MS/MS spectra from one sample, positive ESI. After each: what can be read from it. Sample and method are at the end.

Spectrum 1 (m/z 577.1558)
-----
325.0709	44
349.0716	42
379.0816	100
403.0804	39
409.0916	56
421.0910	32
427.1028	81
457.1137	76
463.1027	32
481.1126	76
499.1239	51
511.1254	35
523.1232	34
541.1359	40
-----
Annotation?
Composition C27H29O14+; not identified further. RT = 3.3 min.
Peak assignments: 325.0709 = C18H13O6+ | 349.0716 = C20H13O6+ | 379.0816 = C21H15O7+ loss of C6H14O7 | 409.0916 = C22H17O8+ loss of C5H12O6 | 427.1028 = C22H19O9+ loss of C5H10O5 | 457.1137 = C23H21O10+ loss of C4H8O4 | 463.1027 = C25H19O9+ loss of C2H10O5 | 481.1126 = C25H21O10+ loss of C2H8O4 | 499.1239 = C25H23O11+ loss of C2H6O3 | 511.1254 = C26H23O11+ loss of CH6O3 | 523.1232 = C27H23O11+ loss of 3 H2O | 541.1359 = C27H25O12+ loss of 2 H2O

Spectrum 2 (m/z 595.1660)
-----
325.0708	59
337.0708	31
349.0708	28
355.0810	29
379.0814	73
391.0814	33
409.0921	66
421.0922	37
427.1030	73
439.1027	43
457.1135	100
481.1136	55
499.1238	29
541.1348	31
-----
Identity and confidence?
Neutral formula C27H30O15 ([M+H]+); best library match Vicenin 2, SMILES O=c1cc(-c2ccc(O)cc2)oc2c(C3OC(CO)C(O)C(O)C3O)c(O)c(C3OC(CO)C(O)C(O)C3O)c(O)c12. (Phenylpropanoids and polyketides > Flavonoids). RT = 3.4 min.
Peak assignments: 325.0708 = C18H13O6+ | 337.0708 = C19H13O6+ | 355.0810 = C19H15O7+ | 427.1030 = C22H19O9+ loss of C5H12O6 | 457.1135 = C23H21O10+ loss of C4H10O5 | 481.1136 = C25H21O10+ loss of C2H10O5 | 499.1238 = C25H23O11+ loss of C2H8O4 | 541.1348 = C27H25O12+ loss of 3 H2O

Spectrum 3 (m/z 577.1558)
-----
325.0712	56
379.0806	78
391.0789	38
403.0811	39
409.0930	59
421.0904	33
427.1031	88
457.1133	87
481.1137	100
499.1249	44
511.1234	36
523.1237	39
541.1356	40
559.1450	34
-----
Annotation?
Composition C27H29O14+; not identified further. RT = 3.4 min.
Peak assignments: 325.0712 = C18H13O6+ | 379.0806 = C21H15O7+ loss of C6H14O7 | 409.0930 = C22H17O8+ loss of C5H12O6 | 427.1031 = C22H19O9+ loss of C5H10O5 | 457.1133 = C23H21O10+ loss of C4H8O4 | 481.1137 = C25H21O10+ loss of C2H8O4 | 499.1249 = C25H23O11+ loss of C2H6O3 | 511.1234 = C26H23O11+ loss of CH6O3 | 523.1237 = C27H23O11+ loss of 3 H2O | 541.1356 = C27H25O12+ loss of 2 H2O | 559.1450 = C27H27O13+ loss of H2O

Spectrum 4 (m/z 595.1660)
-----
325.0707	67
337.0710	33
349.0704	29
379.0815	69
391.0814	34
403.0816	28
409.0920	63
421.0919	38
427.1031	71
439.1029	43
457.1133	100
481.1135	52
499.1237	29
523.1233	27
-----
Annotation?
Neutral formula C27H30O15 ([M+H]+); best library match Vicenin 2, SMILES O=c1cc(-c2ccc(O)cc2)oc2c(C3OC(CO)C(O)C(O)C3O)c(O)c(C3OC(CO)C(O)C(O)C3O)c(O)c12. (Flavonoids). RT = 3.4 min.
Peak assignments: 325.0707 = C18H13O6+ | 337.0710 = C19H13O6+ | 427.1031 = C22H19O9+ loss of C5H12O6 | 457.1133 = C23H21O10+ loss of C4H10O5 | 481.1135 = C25H21O10+ loss of C2H10O5 | 499.1237 = C25H23O11+ loss of C2H8O4 | 523.1233 = C27H23O11+ loss of H8O4

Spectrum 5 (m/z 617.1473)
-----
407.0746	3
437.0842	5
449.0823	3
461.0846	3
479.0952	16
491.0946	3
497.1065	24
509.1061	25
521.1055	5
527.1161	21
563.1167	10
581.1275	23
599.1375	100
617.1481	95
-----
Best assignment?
Composition C27H30NaO15+; not identified further. Class: Flavonoids. RT = 3.4 min.
Peak assignments: 437.0842 = C21H18NaO9+ loss of C6H12O6 | 479.0952 = C23H20NaO10+ loss of C4H10O5 | 497.1065 = C23H22NaO11+ loss of C4H8O4 | 509.1061 = C24H22NaO11+ loss of C3H8O4 | 527.1161 = C24H24NaO12+ loss of C3H6O3 | 599.1375 = C27H28NaO14+ loss of H2O | 617.1481 = C27H30NaO15+ (precursor)

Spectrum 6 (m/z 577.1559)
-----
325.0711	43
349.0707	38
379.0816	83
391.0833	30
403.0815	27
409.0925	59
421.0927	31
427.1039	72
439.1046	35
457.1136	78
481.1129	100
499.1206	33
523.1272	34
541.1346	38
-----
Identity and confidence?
Composition C27H29O14+; not identified further. RT = 3.4 min.
Structure candidates for C27H30O15 [M+H-H2O]+, most likely first: Vicenin 2, O=c1cc(-c2ccc(O)cc2)oc2c(C3OC(CO)C(O)C(O)C3O)c(O)c(C3OC(CO)C(O)C(O)C3O)c(O)c12 (20%) | O=c1c(-c2ccc(O)cc2)coc2c(C3OC(CO)C(O)C(O)C3O)c(O)c(C3OC(CO)C(O)C(O)C3O)c(O)c12 (6%) | not listed (74%)
Peak assignments: 325.0711 = C18H13O6+ | 349.0707 = C20H13O6+ | 379.0816 = C21H15O7+ loss of C6H14O7 | 409.0925 = C22H17O8+ loss of C5H12O6 | 427.1039 = C22H19O9+ loss of C5H10O5 | 439.1046 = C23H19O9+ loss of C4H10O5 | 457.1136 = C23H21O10+ loss of C4H8O4 | 481.1129 = C25H21O10+ loss of C2H8O4 | 541.1346 = C27H25O12+ loss of 2 H2O

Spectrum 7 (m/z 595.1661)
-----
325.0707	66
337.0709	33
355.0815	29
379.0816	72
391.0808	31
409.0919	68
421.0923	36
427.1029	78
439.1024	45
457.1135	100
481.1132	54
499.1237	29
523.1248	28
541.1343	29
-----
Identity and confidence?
Level 2: Vicenin 2 | C27H30O15 | [M+H]+ | O=c1cc(-c2ccc(O)cc2)oc2c(C3OC(CO)C(O)C(O)C3O)c(O)c(C3OC(CO)C(O)C(O)C3O)c(O)c12. Class: Flavonoids. RT = 3.4 min.
Peak assignments: 325.0707 = C18H13O6+ | 337.0709 = C19H13O6+ | 355.0815 = C19H15O7+ | 427.1029 = C22H19O9+ loss of C5H12O6 | 457.1135 = C23H21O10+ loss of C4H10O5 | 481.1132 = C25H21O10+ loss of C2H10O5 | 499.1237 = C25H23O11+ loss of C2H8O4 | 523.1248 = C27H23O11+ loss of H8O4 | 541.1343 = C27H25O12+ loss of 3 H2O

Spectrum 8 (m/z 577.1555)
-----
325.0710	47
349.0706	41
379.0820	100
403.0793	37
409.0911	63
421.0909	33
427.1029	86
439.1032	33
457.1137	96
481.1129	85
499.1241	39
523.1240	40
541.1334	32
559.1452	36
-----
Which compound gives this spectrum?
Composition C27H29O14+; not identified further. RT = 3.4 min.
Peak assignments: 325.0710 = C18H13O6+ | 349.0706 = C20H13O6+ | 379.0820 = C21H15O7+ loss of C6H14O7 | 409.0911 = C22H17O8+ loss of C5H12O6 | 427.1029 = C22H19O9+ loss of C5H10O5 | 439.1032 = C23H19O9+ loss of C4H10O5 | 457.1137 = C23H21O10+ loss of C4H8O4 | 481.1129 = C25H21O10+ loss of C2H8O4 | 499.1241 = C25H23O11+ loss of C2H6O3 | 523.1240 = C27H23O11+ loss of 3 H2O | 541.1334 = C27H25O12+ loss of 2 H2O | 559.1452 = C27H27O13+ loss of H2O

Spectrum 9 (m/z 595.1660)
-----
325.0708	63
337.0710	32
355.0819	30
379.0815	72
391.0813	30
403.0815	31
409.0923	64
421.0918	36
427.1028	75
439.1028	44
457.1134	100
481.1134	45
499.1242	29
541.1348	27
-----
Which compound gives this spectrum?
[M+H]+ of Vicenin 2 (C27H30O15); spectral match. O=c1cc(-c2ccc(O)cc2)oc2c(C3OC(CO)C(O)C(O)C3O)c(O)c(C3OC(CO)C(O)C(O)C3O)c(O)c12. Compound class: Phenylpropanoids and polyketides > Flavonoids. RT = 3.4 min.
Peak assignments: 325.0708 = C18H13O6+ | 337.0710 = C19H13O6+ | 355.0819 = C19H15O7+ | 427.1028 = C22H19O9+ loss of C5H12O6 | 457.1134 = C23H21O10+ loss of C4H10O5 | 481.1134 = C25H21O10+ loss of C2H10O5 | 499.1242 = C25H23O11+ loss of C2H8O4 | 541.1348 = C27H25O12+ loss of 3 H2O

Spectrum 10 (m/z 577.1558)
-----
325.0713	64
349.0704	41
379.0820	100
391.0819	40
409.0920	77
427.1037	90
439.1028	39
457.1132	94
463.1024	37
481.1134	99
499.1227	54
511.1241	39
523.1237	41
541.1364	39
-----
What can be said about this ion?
Composition C27H29O14+; not identified further. RT = 3.4 min.
Peak assignments: 325.0713 = C18H13O6+ | 349.0704 = C20H13O6+ | 379.0820 = C21H15O7+ loss of C6H14O7 | 409.0920 = C22H17O8+ loss of C5H12O6 | 427.1037 = C22H19O9+ loss of C5H10O5 | 439.1028 = C23H19O9+ loss of C4H10O5 | 457.1132 = C23H21O10+ loss of C4H8O4 | 463.1024 = C25H19O9+ loss of C2H10O5 | 481.1134 = C25H21O10+ loss of C2H8O4 | 499.1227 = C25H23O11+ loss of C2H6O3 | 511.1241 = C26H23O11+ loss of CH6O3 | 523.1237 = C27H23O11+ loss of 3 H2O | 541.1364 = C27H25O12+ loss of 2 H2O

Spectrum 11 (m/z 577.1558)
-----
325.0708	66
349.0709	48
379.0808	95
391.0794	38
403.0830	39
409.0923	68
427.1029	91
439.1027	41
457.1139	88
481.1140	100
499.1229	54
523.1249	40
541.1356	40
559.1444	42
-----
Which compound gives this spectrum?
Composition C27H29O14+; not identified further. RT = 3.4 min.
Structure candidates for C27H30O15 [M+H-H2O]+, most likely first: Vicenin 2, O=c1cc(-c2ccc(O)cc2)oc2c(C3OC(CO)C(O)C(O)C3O)c(O)c(C3OC(CO)C(O)C(O)C3O)c(O)c12 (20%) | O=c1c(-c2ccc(O)cc2)coc2c(C3OC(CO)C(O)C(O)C3O)c(O)c(C3OC(CO)C(O)C(O)C3O)c(O)c12 (6%) | not listed (74%)
Peak assignments: 325.0708 = C18H13O6+ | 349.0709 = C20H13O6+ | 379.0808 = C21H15O7+ loss of C6H14O7 | 409.0923 = C22H17O8+ loss of C5H12O6 | 427.1029 = C22H19O9+ loss of C5H10O5 | 439.1027 = C23H19O9+ loss of C4H10O5 | 457.1139 = C23H21O10+ loss of C4H8O4 | 481.1140 = C25H21O10+ loss of C2H8O4 | 499.1229 = C25H23O11+ loss of C2H6O3 | 523.1249 = C27H23O11+ loss of 3 H2O | 541.1356 = C27H25O12+ loss of 2 H2O | 559.1444 = C27H27O13+ loss of H2O

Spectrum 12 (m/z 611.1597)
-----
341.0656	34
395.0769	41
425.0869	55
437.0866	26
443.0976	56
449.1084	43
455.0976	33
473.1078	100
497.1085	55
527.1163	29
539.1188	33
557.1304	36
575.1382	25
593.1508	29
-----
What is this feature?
Composition C27H31O16+; not identified further. RT = 3.5 min.
Peak assignments: 341.0656 = C18H13O7+ | 443.0976 = C22H19O10+ loss of C5H12O6 | 449.1084 = C21H21O11+ loss of C6H10O5 | 473.1078 = C23H21O11+ loss of C4H10O5 | 497.1085 = C25H21O11+ loss of C2H10O5 | 539.1188 = C27H23O12+ loss of H8O4 | 557.1304 = C27H25O13+ loss of 3 H2O | 575.1382 = C27H27O14+ loss of 2 H2O | 593.1508 = C27H29O15+ loss of H2O

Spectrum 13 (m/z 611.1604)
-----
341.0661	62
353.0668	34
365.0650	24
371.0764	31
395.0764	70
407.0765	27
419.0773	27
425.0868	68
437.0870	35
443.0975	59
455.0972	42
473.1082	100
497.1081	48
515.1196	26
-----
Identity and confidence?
Composition C27H31O16+; not identified further. RT = 3.5 min.
Peak assignments: 341.0661 = C18H13O7+ | 353.0668 = C19H13O7+ | 371.0764 = C19H15O8+ | 443.0975 = C22H19O10+ loss of C5H12O6 | 473.1082 = C23H21O11+ loss of C4H10O5 | 497.1081 = C25H21O11+ loss of C2H10O5 | 515.1196 = C25H23O12+ loss of C2H8O4

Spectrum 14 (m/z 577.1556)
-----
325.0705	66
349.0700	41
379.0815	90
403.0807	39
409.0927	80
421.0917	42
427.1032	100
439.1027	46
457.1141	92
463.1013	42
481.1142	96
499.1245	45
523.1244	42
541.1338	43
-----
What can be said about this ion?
Composition C27H29O14+; not identified further. RT = 3.5 min.
Peak assignments: 325.0705 = C18H13O6+ | 349.0700 = C20H13O6+ | 379.0815 = C21H15O7+ loss of C6H14O7 | 409.0927 = C22H17O8+ loss of C5H12O6 | 427.1032 = C22H19O9+ loss of C5H10O5 | 439.1027 = C23H19O9+ loss of C4H10O5 | 457.1141 = C23H21O10+ loss of C4H8O4 | 463.1013 = C25H19O9+ loss of C2H10O5 | 481.1142 = C25H21O10+ loss of C2H8O4 | 499.1245 = C25H23O11+ loss of C2H6O3 | 523.1244 = C27H23O11+ loss of 3 H2O | 541.1338 = C27H25O12+ loss of 2 H2O

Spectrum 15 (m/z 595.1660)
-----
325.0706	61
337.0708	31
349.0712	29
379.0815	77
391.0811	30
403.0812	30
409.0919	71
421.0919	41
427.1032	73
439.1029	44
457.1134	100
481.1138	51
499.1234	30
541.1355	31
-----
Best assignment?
Neutral formula C27H30O15 ([M+H]+); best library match Vicenin 2, SMILES O=c1cc(-c2ccc(O)cc2)oc2c(C3OC(CO)C(O)C(O)C3O)c(O)c(C3OC(CO)C(O)C(O)C3O)c(O)c12. Compound class: Flavonoids. RT = 3.5 min.
Peak assignments: 325.0706 = C18H13O6+ | 337.0708 = C19H13O6+ | 427.1032 = C22H19O9+ loss of C5H12O6 | 457.1134 = C23H21O10+ loss of C4H10O5 | 481.1138 = C25H21O10+ loss of C2H10O5 | 499.1234 = C25H23O11+ loss of C2H8O4 | 541.1355 = C27H25O12+ loss of 3 H2O

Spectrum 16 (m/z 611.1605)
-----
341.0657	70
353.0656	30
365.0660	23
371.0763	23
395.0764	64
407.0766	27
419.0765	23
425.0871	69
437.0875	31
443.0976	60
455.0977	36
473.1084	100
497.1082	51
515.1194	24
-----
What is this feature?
Composition C27H31O16+; not identified further. RT = 3.5 min.
Peak assignments: 341.0657 = C18H13O7+ | 353.0656 = C19H13O7+ | 371.0763 = C19H15O8+ | 443.0976 = C22H19O10+ loss of C5H12O6 | 473.1084 = C23H21O11+ loss of C4H10O5 | 497.1082 = C25H21O11+ loss of C2H10O5 | 515.1194 = C25H23O12+ loss of C2H8O4

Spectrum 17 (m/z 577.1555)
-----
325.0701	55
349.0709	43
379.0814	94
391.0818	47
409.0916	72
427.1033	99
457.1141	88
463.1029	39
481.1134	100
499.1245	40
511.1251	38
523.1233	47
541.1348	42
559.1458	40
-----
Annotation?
Composition C27H29O14+; not identified further. RT = 3.5 min.
Peak assignments: 325.0701 = C18H13O6+ | 349.0709 = C20H13O6+ | 379.0814 = C21H15O7+ loss of C6H14O7 | 409.0916 = C22H17O8+ loss of C5H12O6 | 427.1033 = C22H19O9+ loss of C5H10O5 | 457.1141 = C23H21O10+ loss of C4H8O4 | 463.1029 = C25H19O9+ loss of C2H10O5 | 481.1134 = C25H21O10+ loss of C2H8O4 | 499.1245 = C25H23O11+ loss of C2H6O3 | 511.1251 = C26H23O11+ loss of CH6O3 | 523.1233 = C27H23O11+ loss of 3 H2O | 541.1348 = C27H25O12+ loss of 2 H2O | 559.1458 = C27H27O13+ loss of H2O

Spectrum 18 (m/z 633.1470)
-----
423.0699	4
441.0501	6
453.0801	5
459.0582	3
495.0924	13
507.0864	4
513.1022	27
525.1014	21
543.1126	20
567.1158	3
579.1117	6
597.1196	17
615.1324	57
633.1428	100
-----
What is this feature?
Level 4: C32H19F2N8O5+. RT = 3.5 min.
Peak assignments: 597.1196 = C32H16FN7O5+• | 615.1324 = C32H17F2N8O4+ loss of H2O | 633.1428 = C32H19F2N8O5+ (precursor)

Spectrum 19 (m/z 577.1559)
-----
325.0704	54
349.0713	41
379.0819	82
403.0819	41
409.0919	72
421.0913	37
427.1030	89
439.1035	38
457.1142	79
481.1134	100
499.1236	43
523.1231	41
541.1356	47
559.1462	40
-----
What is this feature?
Composition C27H29O14+; not identified further. RT = 3.5 min.
Peak assignments: 325.0704 = C18H13O6+ | 349.0713 = C20H13O6+ | 379.0819 = C21H15O7+ loss of C6H14O7 | 409.0919 = C22H17O8+ loss of C5H12O6 | 427.1030 = C22H19O9+ loss of C5H10O5 | 439.1035 = C23H19O9+ loss of C4H10O5 | 457.1142 = C23H21O10+ loss of C4H8O4 | 481.1134 = C25H21O10+ loss of C2H8O4 | 499.1236 = C25H23O11+ loss of C2H6O3 | 523.1231 = C27H23O11+ loss of 3 H2O | 541.1356 = C27H25O12+ loss of 2 H2O | 559.1462 = C27H27O13+ loss of H2O

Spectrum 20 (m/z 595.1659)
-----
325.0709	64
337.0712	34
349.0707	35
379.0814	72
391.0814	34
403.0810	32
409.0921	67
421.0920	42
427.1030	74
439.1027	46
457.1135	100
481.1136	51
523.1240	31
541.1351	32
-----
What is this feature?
Putatively Vicenin 2 (C27H30O15, [M+H]+): O=c1cc(-c2ccc(O)cc2)oc2c(C3OC(CO)C(O)C(O)C3O)c(O)c(C3OC(CO)C(O)C(O)C3O)c(O)c12. Belongs to Phenylpropanoids and polyketides > Flavonoids. RT = 3.5 min.
Peak assignments: 325.0709 = C18H13O6+ | 337.0712 = C19H13O6+ | 427.1030 = C22H19O9+ loss of C5H12O6 | 457.1135 = C23H21O10+ loss of C4H10O5 | 481.1136 = C25H21O10+ loss of C2H10O5 | 523.1240 = C27H23O11+ loss of H8O4 | 541.1351 = C27H25O12+ loss of 3 H2O

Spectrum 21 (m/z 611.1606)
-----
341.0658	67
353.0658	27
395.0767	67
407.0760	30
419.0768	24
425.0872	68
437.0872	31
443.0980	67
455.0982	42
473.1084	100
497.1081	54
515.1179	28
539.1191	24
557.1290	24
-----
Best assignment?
Composition C27H31O16+; not identified further. RT = 3.5 min.
Peak assignments: 341.0658 = C18H13O7+ | 353.0658 = C19H13O7+ | 443.0980 = C22H19O10+ loss of C5H12O6 | 473.1084 = C23H21O11+ loss of C4H10O5 | 497.1081 = C25H21O11+ loss of C2H10O5 | 515.1179 = C25H23O12+ loss of C2H8O4 | 539.1191 = C27H23O12+ loss of H8O4 | 557.1290 = C27H25O13+ loss of 3 H2O

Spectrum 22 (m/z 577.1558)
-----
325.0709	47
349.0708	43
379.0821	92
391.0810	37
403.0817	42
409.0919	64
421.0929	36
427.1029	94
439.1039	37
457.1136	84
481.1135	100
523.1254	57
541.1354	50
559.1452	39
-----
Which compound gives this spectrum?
Composition C27H29O14+; not identified further. RT = 3.5 min.
Peak assignments: 325.0709 = C18H13O6+ | 349.0708 = C20H13O6+ | 379.0821 = C21H15O7+ loss of C6H14O7 | 409.0919 = C22H17O8+ loss of C5H12O6 | 427.1029 = C22H19O9+ loss of C5H10O5 | 439.1039 = C23H19O9+ loss of C4H10O5 | 457.1136 = C23H21O10+ loss of C4H8O4 | 481.1135 = C25H21O10+ loss of C2H8O4 | 523.1254 = C27H23O11+ loss of 3 H2O | 541.1354 = C27H25O12+ loss of 2 H2O | 559.1452 = C27H27O13+ loss of H2O

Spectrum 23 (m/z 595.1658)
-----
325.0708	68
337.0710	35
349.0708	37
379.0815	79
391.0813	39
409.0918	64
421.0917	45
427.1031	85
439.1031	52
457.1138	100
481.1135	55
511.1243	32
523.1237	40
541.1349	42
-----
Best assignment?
C27H30O15, seen as [M+H]+. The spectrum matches Vicenin 2, O=c1cc(-c2ccc(O)cc2)oc2c(C3OC(CO)C(O)C(O)C3O)c(O)c(C3OC(CO)C(O)C(O)C3O)c(O)c12 (MSI level 2). Class: Phenylpropanoids and polyketides / Flavonoids. RT = 3.5 min.
Peak assignments: 325.0708 = C18H13O6+ | 337.0710 = C19H13O6+ | 427.1031 = C22H19O9+ loss of C5H12O6 | 457.1138 = C23H21O10+ loss of C4H10O5 | 481.1135 = C25H21O10+ loss of C2H10O5 | 511.1243 = C26H23O11+ loss of CH8O4 | 523.1237 = C27H23O11+ loss of H8O4 | 541.1349 = C27H25O12+ loss of 3 H2O

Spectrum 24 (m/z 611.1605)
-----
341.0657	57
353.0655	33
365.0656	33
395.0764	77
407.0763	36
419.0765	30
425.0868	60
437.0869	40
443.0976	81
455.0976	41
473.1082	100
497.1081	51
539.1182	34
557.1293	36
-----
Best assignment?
Composition C27H31O16+; not identified further. RT = 3.6 min.
Peak assignments: 341.0657 = C18H13O7+ | 353.0655 = C19H13O7+ | 443.0976 = C22H19O10+ loss of C5H12O6 | 473.1082 = C23H21O11+ loss of C4H10O5 | 497.1081 = C25H21O11+ loss of C2H10O5 | 539.1182 = C27H23O12+ loss of H8O4 | 557.1293 = C27H25O13+ loss of 3 H2O

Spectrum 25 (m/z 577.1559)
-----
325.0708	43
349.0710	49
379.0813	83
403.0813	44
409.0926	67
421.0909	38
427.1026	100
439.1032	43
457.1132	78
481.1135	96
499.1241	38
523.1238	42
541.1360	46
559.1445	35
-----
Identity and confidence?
Composition C27H29O14+; not identified further. RT = 3.6 min.
Structure candidates for C27H30O15 [M+H-H2O]+, most likely first: Vicenin 2, O=c1cc(-c2ccc(O)cc2)oc2c(C3OC(CO)C(O)C(O)C3O)c(O)c(C3OC(CO)C(O)C(O)C3O)c(O)c12 (20%) | O=c1c(-c2ccc(O)cc2)coc2c(C3OC(CO)C(O)C(O)C3O)c(O)c(C3OC(CO)C(O)C(O)C3O)c(O)c12 (6%) | not listed (74%)
Peak assignments: 325.0708 = C18H13O6+ | 349.0710 = C20H13O6+ | 379.0813 = C21H15O7+ loss of C6H14O7 | 409.0926 = C22H17O8+ loss of C5H12O6 | 427.1026 = C22H19O9+ loss of C5H10O5 | 439.1032 = C23H19O9+ loss of C4H10O5 | 457.1132 = C23H21O10+ loss of C4H8O4 | 481.1135 = C25H21O10+ loss of C2H8O4 | 499.1241 = C25H23O11+ loss of C2H6O3 | 523.1238 = C27H23O11+ loss of 3 H2O | 541.1360 = C27H25O12+ loss of 2 H2O | 559.1445 = C27H27O13+ loss of H2O

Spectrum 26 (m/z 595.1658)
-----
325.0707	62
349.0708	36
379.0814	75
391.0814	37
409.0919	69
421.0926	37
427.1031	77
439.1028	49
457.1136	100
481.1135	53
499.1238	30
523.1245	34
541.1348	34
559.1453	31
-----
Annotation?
Neutral formula C27H30O15 ([M+H]+); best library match Vicenin 2, SMILES O=c1cc(-c2ccc(O)cc2)oc2c(C3OC(CO)C(O)C(O)C3O)c(O)c(C3OC(CO)C(O)C(O)C3O)c(O)c12. Compound class: Phenylpropanoids and polyketides > Flavonoids. RT = 3.6 min.
Peak assignments: 325.0707 = C18H13O6+ | 427.1031 = C22H19O9+ loss of C5H12O6 | 457.1136 = C23H21O10+ loss of C4H10O5 | 481.1135 = C25H21O10+ loss of C2H10O5 | 499.1238 = C25H23O11+ loss of C2H8O4 | 523.1245 = C27H23O11+ loss of H8O4 | 541.1348 = C27H25O12+ loss of 3 H2O | 559.1453 = C27H27O13+ loss of 2 H2O

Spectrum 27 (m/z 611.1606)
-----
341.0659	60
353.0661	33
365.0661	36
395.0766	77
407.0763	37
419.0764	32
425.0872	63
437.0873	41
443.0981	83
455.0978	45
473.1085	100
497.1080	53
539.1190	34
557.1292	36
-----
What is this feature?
Composition C27H31O16+; not identified further. RT = 3.6 min.
Peak assignments: 341.0659 = C18H13O7+ | 353.0661 = C19H13O7+ | 443.0981 = C22H19O10+ loss of C5H12O6 | 473.1085 = C23H21O11+ loss of C4H10O5 | 497.1080 = C25H21O11+ loss of C2H10O5 | 539.1190 = C27H23O12+ loss of H8O4 | 557.1292 = C27H25O13+ loss of 3 H2O

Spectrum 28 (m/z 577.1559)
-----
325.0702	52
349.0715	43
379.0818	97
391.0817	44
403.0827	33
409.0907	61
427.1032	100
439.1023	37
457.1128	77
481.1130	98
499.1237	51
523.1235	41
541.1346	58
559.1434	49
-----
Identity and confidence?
Composition C27H29O14+; not identified further. RT = 3.6 min.
Structure candidates for C27H30O15 [M+H-H2O]+, most likely first: Vicenin 2, O=c1cc(-c2ccc(O)cc2)oc2c(C3OC(CO)C(O)C(O)C3O)c(O)c(C3OC(CO)C(O)C(O)C3O)c(O)c12 (20%) | O=c1c(-c2ccc(O)cc2)coc2c(C3OC(CO)C(O)C(O)C3O)c(O)c(C3OC(CO)C(O)C(O)C3O)c(O)c12 (6%) | not listed (74%)
Peak assignments: 325.0702 = C18H13O6+ | 349.0715 = C20H13O6+ | 379.0818 = C21H15O7+ loss of C6H14O7 | 427.1032 = C22H19O9+ loss of C5H10O5 | 439.1023 = C23H19O9+ loss of C4H10O5 | 457.1128 = C23H21O10+ loss of C4H8O4 | 481.1130 = C25H21O10+ loss of C2H8O4 | 499.1237 = C25H23O11+ loss of C2H6O3 | 523.1235 = C27H23O11+ loss of 3 H2O | 541.1346 = C27H25O12+ loss of 2 H2O | 559.1434 = C27H27O13+ loss of H2O

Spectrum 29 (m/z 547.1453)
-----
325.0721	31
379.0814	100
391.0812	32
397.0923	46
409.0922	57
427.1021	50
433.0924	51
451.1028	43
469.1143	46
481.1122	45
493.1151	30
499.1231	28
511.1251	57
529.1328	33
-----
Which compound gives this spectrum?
Composition C26H27O13+; not identified further. Class: Flavonoids. RT = 3.6 min.
Peak assignments: 325.0721 = C18H13O6+ | 379.0814 = C21H15O7+ loss of C5H12O6 | 397.0923 = C21H17O8+ loss of C5H10O5 | 409.0922 = C22H17O8+ loss of C4H10O5 | 427.1021 = C22H19O9+ loss of C4H8O4 | 433.0924 = C24H17O8+ loss of C2H10O5 | 451.1028 = C24H19O9+ loss of C2H8O4 | 469.1143 = C24H21O10+ loss of C2H6O3 | 481.1122 = C25H21O10+ loss of CH6O3 | 493.1151 = C26H21O10+ loss of 3 H2O | 499.1231 = C25H23O11+ loss of CH4O2 | 511.1251 = C26H23O11+ loss of 2 H2O | 529.1328 = C26H25O12+ loss of H2O

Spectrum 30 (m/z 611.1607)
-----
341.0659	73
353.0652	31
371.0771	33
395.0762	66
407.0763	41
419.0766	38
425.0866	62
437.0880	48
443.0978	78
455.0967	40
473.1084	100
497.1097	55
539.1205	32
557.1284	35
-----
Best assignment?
Composition C27H31O16+; not identified further. RT = 3.6 min.
Peak assignments: 341.0659 = C18H13O7+ | 353.0652 = C19H13O7+ | 371.0771 = C19H15O8+ | 443.0978 = C22H19O10+ loss of C5H12O6 | 473.1084 = C23H21O11+ loss of C4H10O5 | 497.1097 = C25H21O11+ loss of C2H10O5 | 539.1205 = C27H23O12+ loss of H8O4 | 557.1284 = C27H25O13+ loss of 3 H2O

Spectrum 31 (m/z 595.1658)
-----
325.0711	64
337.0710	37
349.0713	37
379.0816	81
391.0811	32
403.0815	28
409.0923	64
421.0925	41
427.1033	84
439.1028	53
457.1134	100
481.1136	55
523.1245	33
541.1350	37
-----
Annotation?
Level 2: Vicenin 2 | C27H30O15 | [M+H]+ | O=c1cc(-c2ccc(O)cc2)oc2c(C3OC(CO)C(O)C(O)C3O)c(O)c(C3OC(CO)C(O)C(O)C3O)c(O)c12. Class: Phenylpropanoids and polyketides / Flavonoids. RT = 3.6 min.
Peak assignments: 325.0711 = C18H13O6+ | 337.0710 = C19H13O6+ | 427.1033 = C22H19O9+ loss of C5H12O6 | 457.1134 = C23H21O10+ loss of C4H10O5 | 481.1136 = C25H21O10+ loss of C2H10O5 | 523.1245 = C27H23O11+ loss of H8O4 | 541.1350 = C27H25O12+ loss of 3 H2O

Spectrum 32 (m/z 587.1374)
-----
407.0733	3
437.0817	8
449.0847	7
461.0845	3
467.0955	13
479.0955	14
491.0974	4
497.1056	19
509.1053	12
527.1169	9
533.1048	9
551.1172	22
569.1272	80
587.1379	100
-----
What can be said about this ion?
[M+Na]+ of C26H28O14. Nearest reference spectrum Schaftoside, Oc1c(C2OC(CO)C(O)C(O)C2O)c(O)c2c(=O)cc(-c3ccc(O)cc3)oc2c1C1OCC(O)C(O)C1O; the fit is partial, so an isomer is as likely. Ambiguous: Isoschaftoside (O=c1cc(-c2ccc(O)cc2)oc2c(C3OC(CO)C(O)C(O)C3O)c(O)c(C3OCC(O)C(O)C3O)c(O)c12) fits too. (Phenylpropanoids and polyketides / Flavonoids). RT = 3.6 min.
Peak assignments: 407.0733 = C20H16NaO8+ loss of C6H12O6 | 449.0847 = C22H18NaO9+ loss of C4H10O5 | 467.0955 = C22H20NaO10+ loss of C4H8O4 | 479.0955 = C23H20NaO10+ loss of C3H8O4 | 497.1056 = C23H22NaO11+ loss of C3H6O3 | 509.1053 = C24H22NaO11+ loss of C2H6O3 | 527.1169 = C24H24NaO12+ loss of C2H4O2 | 569.1272 = C26H26NaO13+ loss of H2O | 587.1379 = C26H28NaO14+ (precursor)

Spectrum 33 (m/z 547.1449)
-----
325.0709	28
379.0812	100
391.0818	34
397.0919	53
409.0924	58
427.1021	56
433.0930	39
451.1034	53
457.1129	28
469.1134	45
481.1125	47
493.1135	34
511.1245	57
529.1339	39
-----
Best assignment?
Composition C26H27O13+; not identified further. Class: Flavonoids. RT = 3.6 min.
Peak assignments: 325.0709 = C18H13O6+ | 379.0812 = C21H15O7+ loss of C5H12O6 | 397.0919 = C21H17O8+ loss of C5H10O5 | 409.0924 = C22H17O8+ loss of C4H10O5 | 427.1021 = C22H19O9+ loss of C4H8O4 | 433.0930 = C24H17O8+ loss of C2H10O5 | 451.1034 = C24H19O9+ loss of C2H8O4 | 457.1129 = C23H21O10+ loss of C3H6O3 | 469.1134 = C24H21O10+ loss of C2H6O3 | 481.1125 = C25H21O10+ loss of CH6O3 | 493.1135 = C26H21O10+ loss of 3 H2O | 511.1245 = C26H23O11+ loss of 2 H2O | 529.1339 = C26H25O12+ loss of H2O

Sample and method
Organism or sample type: Mucuna pruriens
MS platform: Orbitrap Fusion
Run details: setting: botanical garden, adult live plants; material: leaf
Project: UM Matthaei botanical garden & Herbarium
